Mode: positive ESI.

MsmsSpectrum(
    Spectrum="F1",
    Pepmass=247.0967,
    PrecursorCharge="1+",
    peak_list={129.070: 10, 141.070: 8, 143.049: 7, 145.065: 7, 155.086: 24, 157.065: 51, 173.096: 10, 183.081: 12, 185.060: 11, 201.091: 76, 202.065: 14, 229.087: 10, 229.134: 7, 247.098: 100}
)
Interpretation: The ion is C14H15O4+. Eluted at 133 s.
Assigned peaks: 247.098: precursor; 229.087: C14H13O3+ (loss of H2O); 201.091: C13H13O2+ (loss of CH2O2); 185.060: C12H9O2+ (loss of C2H6O2); 183.081: C13H11O+ (loss of CH2O2 + H2O); 173.096: C12H13O+ (loss of C2H2O3); 157.065: C11H9O+ (loss of C3H6O3); 155.086: C12H11+ (loss of C2H4O4); 145.065: C10H9O+ (loss of C4H6O3); 143.049: C10H7O+ (loss of C4H8O3); 141.070: C11H9+ (loss of C3H6O4); 129.070: C10H9+ (loss of C4H6O4)

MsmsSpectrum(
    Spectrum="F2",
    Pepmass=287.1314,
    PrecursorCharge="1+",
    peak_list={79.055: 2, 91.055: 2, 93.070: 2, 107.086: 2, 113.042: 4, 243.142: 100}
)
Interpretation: Formula only (level 4): C14H22O4S, [M+H]+. Eluted at 150 s.
Assigned peaks: 243.142: C13H23O2S+ (loss of CO2); 113.042: C6H9S+ (loss of C8H14O4)

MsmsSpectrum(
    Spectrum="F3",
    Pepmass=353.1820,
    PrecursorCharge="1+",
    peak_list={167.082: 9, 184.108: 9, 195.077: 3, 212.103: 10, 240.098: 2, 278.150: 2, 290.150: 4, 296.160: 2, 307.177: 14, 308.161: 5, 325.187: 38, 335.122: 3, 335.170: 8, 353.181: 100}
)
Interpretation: The ion is C16H25N4O5+. Eluted at 153 s.
Assigned peaks: 353.181: precursor; 325.187: C15H25N4O4+ (loss of CO); 308.161: C15H22N3O4+ (loss of CH3NO); 307.177: C15H23N4O3+ (loss of CH2O2); 290.150: C15H20N3O3+ (loss of CH5NO2); 240.098: C10H14N3O4+ (loss of C6H11NO); 212.103: C9H14N3O3+ (loss of C7H11NO2); 195.077: C9H11N2O3+ (loss of C7H14N2O2); 184.108: C8H14N3O2+ (loss of C8H11NO3); 167.082: C8H11N2O2+ (loss of C8H14N2O3)

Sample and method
Source given for the study: environmental samples
Acquired on: Q Exactive
Run details: material: seawater dissolved organic matter; setting: California Current Ecosystem, open ocean; extract: solid-phase extraction, PPL cartridge
Data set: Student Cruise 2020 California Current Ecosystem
